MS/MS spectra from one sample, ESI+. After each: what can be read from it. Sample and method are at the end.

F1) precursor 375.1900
52.9596 5
70.0655 10 C4H8N+
77.1090 6
84.0444 10 C4H6NO+
86.0966 95 C5H12N+
114.0278 7
132.1019 100 C6H14NO2+
135.1254 8
282.1478 8
Call: C15H27N4O7+; most likely C15H26N4O7 as [M+H]+. No structure assigned. Confidence 0.91. Retention 130 s.

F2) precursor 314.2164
59.0496 9 C3H7O+
87.0441 4 C4H7O2+
89.0597 100 C4H9O2+
103.0754 5 C5H11O2+
133.0859 61 C6H13O3+
147.1016 5 C7H15O3+
177.1122 8
195.1227 7 C8H19O5+
239.1489 5 C10H23O6+ (C3H9NO lost)
297.1900 19 C13H29O7+ (NH3 lost)
Call: C13H32NO7+; most likely C13H28O7 as [M+NH4]+. No structure assigned. Likely class: Organooxygen compounds. Confidence 1.00. Retention 134 s.
Ranked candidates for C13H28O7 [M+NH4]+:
hexaethylene glycol monomethyl ether, COCCOCCOCCOCCOCCOCCO (30%)
OCCCOCCOCCOCCOCCOCCO (25%)
CC(O)COCCOCCOCCOCCOCCO (7%)
none of these (38%)

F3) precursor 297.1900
59.0496 11 C3H7O+
87.0441 6 C4H7O2+
89.0597 100 C4H9O2+
103.0753 5 C5H11O2+
133.0858 45 C6H13O3+
177.1122 6 C8H17O4+
Call: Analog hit: Tetraethyleneglycol monobutyl ether | CCCCOCCOCCOCCOCCO | [M+H]+ | delta +46.0055 | +CH2O2. That gives C13H28O7 ([M+H]+). The link is tentative. Co-elutes with F2, which gives this ion as a fragment: possibly formed in the source. Retention 134 s.

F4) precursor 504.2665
70.0655 5 C4H8N+
72.0810 10 C4H10N+
86.0964 50 C5H12N+
142.0866 5 C7H12NO2+
173.1285 64 C8H17N2O2+
187.1076 100 C8H15N2O3+
201.1229 44 C9H17N2O3+
203.1388 16 C9H19N2O3+
215.1029 34 C9H15N2O4+
227.1249 5 C7H19N2O6+
284.1243 40 C12H18N3O5+
290.1705 6 C12H24N3O5+
301.0731 4
302.1346 18 C12H20N3O6+
397.2079 11 C18H29N4O6+
Call: C21H38N5O9+; most likely C21H37N5O9 as [M+H]+. No structure assigned. Likely class: Carboxylic acids and derivatives. Confidence 1.00. Retention 135 s.

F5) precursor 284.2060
59.0496 45 C3H7O+
89.0597 100 C4H9O2+
103.0753 24 C5H11O2+
133.0860 85 C6H13O3+
151.0968 11 C6H15O4+
191.1274 13 C9H19O4+ (C3H11NO2 lost)
209.1380 25 C9H21O5+ (C3H9NO lost)
267.1799 32 C12H27O6+ (NH3 lost)
Call: C12H30NO6+; most likely C12H26O6 as [M+NH4]+. No structure assigned. Likely class: Organooxygen compounds. Confidence 0.99. Retention 137 s.
Ranked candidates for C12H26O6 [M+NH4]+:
CC(CO)OCC(C)OCCOCCOCCO (in silico) (5%)
CC(O)COC(C)COCCOCCOCCO (in silico) (5%)
COCCOCCOCCOCCOC(C)CO (3%)
none of these (87%)

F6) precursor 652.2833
70.0655 7 C4H8N+
86.0964 73 C5H12N+
120.0809 100 C8H10N+
124.0032 6
126.0554 8 C6H8NO2+
148.0601 11 C5H10NO4+
190.8624 5
217.0826 25 C8H13N2O5+
233.1652 47 C14H21N2O+
245.0773 22 C9H13N2O6+
261.1588 6 C15H21N2O2+
299.2673 6
376.1879 9 C19H26N3O5+
404.9961 6
441.7746 6
521.1017 6
Call: C29H42N5O12+; most likely C29H41N5O12 as [M+H]+. No structure assigned. Likely class: Polypeptides. Confidence 0.97. Retention 137 s.
Ranked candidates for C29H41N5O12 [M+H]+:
CCC(C)C(NC(=O)C(N)Cc1ccccc1)C(=O)NC(CC(=O)O)C(=O)NC(CCC(=O)O)C(=O)NC(CCC(=O)O)C(=O)O (in silico) (15%)
CC(C)CC(NC(=O)C(N)Cc1ccccc1)C(=O)NC(CC(=O)O)C(=O)NC(CCC(=O)O)C(=O)NC(CCC(=O)O)C(=O)O (in silico) (6%)
none of these (79%)

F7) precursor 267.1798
59.0496 69 C3H7O+
87.0442 6 C4H7O2+
89.0597 100 C4H9O2+
103.0753 21 C5H11O2+
107.0703 6 C4H11O3+
133.0859 44 C6H13O3+
147.1015 7 C7H15O3+
151.0965 7 C6H15O4+
209.1385 6 C9H21O5+ (C3H6O lost)
Call: C12H27O6+; most likely C12H26O6 as [M+H]+. No structure assigned. Likely class: Organooxygen compounds. Confidence 1.00. Retention 138 s.
Ranked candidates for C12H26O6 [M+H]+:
CC(O)COCCOCCOCCOCC(C)O (8%)
CC(CO)OCCOCCOCCOC(C)CO (5%)
OCCCOCCOCCOCCOCCCO (5%)
CC(CO)OCC(C)OCCOCCOCCO (in silico) (4%)
CC(O)COC(C)COCCOCCOCCO (in silico) (3%)
none of these (75%)

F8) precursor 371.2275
89.0597 100 C4H9O2+ from *CCOCCO
133.0859 52 C6H13O3+ from *CCOCCOCCO
177.1122 10 C8H17O4+ from *CCOCCOCCOCCO
Call: [M+H]+ of C16H34O9: Octaethylene glycol, OCCOCCOCCOCCOCCOCCOCCOCCO. Likely class: Organooxygen compounds. Confidence 0.92. Retention 145 s.
Ranked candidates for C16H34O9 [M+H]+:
Octaethylene glycol, OCCOCCOCCOCCOCCOCCOCCOCCO (92%)
none of these (8%)

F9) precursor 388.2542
89.0597 100 C4H9O2+ from *CCOCCO
133.0859 61 C6H13O3+ from *CCOCCOCCO
177.1121 19 C8H17O4+ from *CCOCCOCCOCCO
371.2276 20 C16H35O9+ (NH3 lost)
Call: [M+NH4]+ of C16H34O9: Octaethylene glycol, OCCOCCOCCOCCOCCOCCOCCOCCO. Likely class: Organooxygen compounds. Confidence 0.91. Retention 146 s.
Ranked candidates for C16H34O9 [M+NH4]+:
Octaethylene glycol, OCCOCCOCCOCCOCCOCCOCCOCCO (91%)
none of these (9%)

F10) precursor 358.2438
59.0496 8 C3H7O+
87.0441 6 C4H7O2+
89.0597 100 C4H9O2+
103.0753 4 C5H11O2+
133.0860 56 C6H13O3+
147.1017 5 C7H15O3+
177.1122 15 C8H17O4+
283.1744 5 C12H27O7+ (C3H9NO lost)
341.2172 15 C15H33O8+ (NH3 lost)
Call: C15H36NO8+; most likely C15H32O8 as [M+NH4]+. No structure assigned. Likely class: Organooxygen compounds. Confidence 1.00. Retention 149 s.
Ranked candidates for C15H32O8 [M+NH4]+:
COCCOCCOCCOCCOCCOCCOCCO (30%)
OCCCOCCOCCOCCOCCOCCOCCO (19%)
CC(O)COCCOCCOCCOCCOCCOCCO (17%)
CC(CO)OCCOCCOCCOCCOCCOCCO (in silico) (3%)
none of these (31%)

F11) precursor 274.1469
93.0698 35 C7H9+
95.0856 7 C7H11+
107.0854 30 C8H11+
109.1011 7 C8H13+
122.0271 6 C3H8NO2S+
135.1168 100 C10H15+
153.1276 12 C10H17O+
167.0890 9 C10H15S+
232.9282 17
250.9384 9
274.1474 36 C13H24NO3S+ precursor
Call: Composition C13H24NO3S+; not identified further. Confidence 0.99. Retention 150 s.

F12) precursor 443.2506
70.0653 63 C4H8N+
72.0812 4 C4H10N+
84.0812 7 C5H10N+
86.0966 5 C5H12N+
187.1070 12 C8H15N2O3+
229.1547 100 C11H21N2O3+
436.0126 4
Call: C20H35N4O7+; most likely C20H34N4O7 as [M+H]+. No structure assigned. Confidence 0.98. Retention 154 s.
Ranked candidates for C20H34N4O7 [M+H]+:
CC(C)CC(NC(=O)C1CCCN1C(=O)C(NC(=O)C(N)CC(=O)O)C(C)C)C(=O)O (in silico) (7%)
CCC(C)C(NC(=O)C1CCCN1C(=O)C(NC(=O)C(N)CC(=O)O)C(C)C)C(=O)O (in silico) (4%)
none of these (89%)

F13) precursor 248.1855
56.0499 100 C3H6N+
58.0656 22 C3H8N+
59.0497 4 C3H7O+
69.0702 10 C5H9+
74.0238 5 C2H4NO2+
74.0602 23 C3H8NO+
84.9594 6
102.0549 58 C4H8NO2+
114.0662 9
120.0655 4 C4H10NO3+
120.0807 7 C8H10N+
121.0368 4
124.0867 7
184.1323 4 C10H18NO2+ (C2H8O2 lost)
202.1797 18 C11H24NO2+ (CH2O2 lost)
224.9285 5
248.1858 87 C12H26NO4+ precursor
Call: C12H26NO4+; most likely C12H25NO4 as [M+H]+. No structure assigned. Likely class: Carboxylic acids and derivatives. Confidence 0.98. Retention 154 s.

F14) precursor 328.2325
59.0496 28 C3H7O+
87.0441 6 C4H7O2+
89.0597 100 C4H9O2+
103.0753 18 C5H11O2+
133.0858 54 C6H13O3+
147.1015 19 C7H15O3+
177.1122 5 C8H17O4+
191.1275 6
311.2055 18 C14H31O7+ (NH3 lost)
Call: C14H34NO7+; most likely C14H30O7 as [M+NH4]+. No structure assigned. Likely class: Organooxygen compounds. Confidence 0.99. Retention 155 s.
Ranked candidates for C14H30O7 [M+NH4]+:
OCCCOCCOCCOCCOCCOCCCO (10%)
OCCCOCCCOCCOCCOCCOCCO (in silico) (5%)
CC(O)COC(C)COCCOCCOCCOCCO (in silico) (4%)
none of these (81%)

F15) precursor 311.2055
59.0496 32 C3H7O+
87.0440 6 C4H7O2+
89.0597 100 C4H9O2+
103.0753 14 C5H11O2+
133.0858 39 C6H13O3+
147.1015 9 C7H15O3+
Call: C14H31O7+; most likely C14H30O7 as [M+H]+. No structure assigned. Likely class: Organooxygen compounds. Confidence 0.99. Retention 155 s.
Ranked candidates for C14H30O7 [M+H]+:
CC(O)COC(C)COCCOCCOCCOCCO (in silico) (8%)
CC(CO)OCC(C)OCCOCCOCCOCCO (in silico) (7%)
CC(O)COCCOCCOCCOCCOCC(C)O (in silico) (3%)
none of these (82%)

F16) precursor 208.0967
84.9597 12
120.0807 100 C8H10N+ phenylalanine immonium
143.9968 5
162.0913 12 C10H12NO+ (CH2O2 lost)
166.0862 25 C9H12NO2+ (C2H2O lost)
Call: Neutral formula C11H13NO3 ([M+H]+); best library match N-acetylphenylalanine, SMILES CC(=O)NC(Cc1ccccc1)C(=O)O. Class: Organic acids and derivatives > Carboxylic acids and derivatives. Retention 156 s.

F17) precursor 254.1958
59.0496 59 C3H7O+
73.0650 100 C4H9O+
84.0810 10
89.0597 52 C4H9O2+
103.0753 30 C5H11O2+
117.0909 79 C6H13O2+
120.0807 37
129.1020 17
133.0861 9 C6H13O3+
135.1015 8 C6H15O3+
147.1015 13
161.1174 23 C8H17O3+ (C3H11NO2 lost)
213.0438 15
231.0537 21
237.1696 46 C11H25O5+ (NH3 lost)
249.0646 9
Call: Composition C11H28NO5+; not identified further. Likely class: Organooxygen compounds. Confidence 1.00. Retention 157 s.

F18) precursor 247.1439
124.0868 23
134.0963 67 C9H12N+
145.0886 19 C10H11N+•
145.1008 19 C11H13+
160.1123 100 C11H14N+ (C3H5NO2 lost)
162.1276 21 C11H16N+ (C3H3NO2 lost)
186.1277 15 C13H16N+ (CH3NO2 lost)
201.1386 4 C13H17N2+ (CH2O2 lost)
203.1548 8 C13H19N2+ (CO2 lost)
204.1020 24 C12H14NO2+ (C2H5N lost)
230.0814 20
230.1176 7 C14H16NO2+ (NH3 lost)
247.1436 37 C14H19N2O2+ precursor
Call: Composition C14H19N2O2+; not identified further. Confidence 0.96. Retention 160 s.

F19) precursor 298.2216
59.0496 100 C3H7O+
89.0597 58 C4H9O2+
101.0597 5 C5H9O2+
103.0753 54 C5H11O2+
117.0911 4 C6H13O2+
147.1015 22 C7H15O3+
161.1172 12 C8H17O3+
165.1121 5 C7H17O4+
205.1436 7 C10H21O4+ (C3H11NO2 lost)
223.1538 5 C10H23O5+ (C3H9NO lost)
281.1955 23 C13H29O6+ (NH3 lost)
Call: C13H32NO6+; most likely C13H28O6 as [M+NH4]+. No structure assigned. Likely class: Organooxygen compounds. Confidence 1.00. Retention 160 s.
Ranked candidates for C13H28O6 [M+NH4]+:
COCCOCCCOCCOCCOCCOC (in silico) (9%)
OCCCOCCCOCCCOCCOCCO (in silico) (3%)
none of these (88%)

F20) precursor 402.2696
59.0496 5 C3H7O+
87.0438 6 C4H7O2+
89.0597 100 C4H9O2+
129.0183 18 C5H5O4+
133.0859 75 C6H13O3+
135.1170 13 C10H15+
157.0131 11 C6H5O5+
177.1123 15 C8H17O4+
185.0807 8 C9H13O4+
239.1487 4 C10H23O6+
385.2449 10 C17H37O9+ (NH3 lost)
Call: C17H40NO9+; most likely C17H36O9 as [M+NH4]+. No structure assigned. Likely class: Organooxygen compounds. Confidence 0.95. Retention 161 s.
Ranked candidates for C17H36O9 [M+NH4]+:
COCCOCCOCCOCCOCCOCCOCCOCCO (23%)
OCCOCCOCCOCCCOCCOCCOCCOCCO (in silico) (6%)
OCCOCCOCCCOCCOCCOCCOCCOCCO (in silico) (3%)
none of these (68%)

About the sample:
Organism or sample type: Homo sapiens
Instrument: Q Exactive
Study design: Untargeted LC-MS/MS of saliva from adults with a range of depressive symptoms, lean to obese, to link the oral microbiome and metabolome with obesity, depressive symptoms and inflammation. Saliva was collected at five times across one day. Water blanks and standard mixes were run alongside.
Time: 10:00 h
Material: saliva
Extract: 80% methanol
Study: SEED - Saliva Dataset
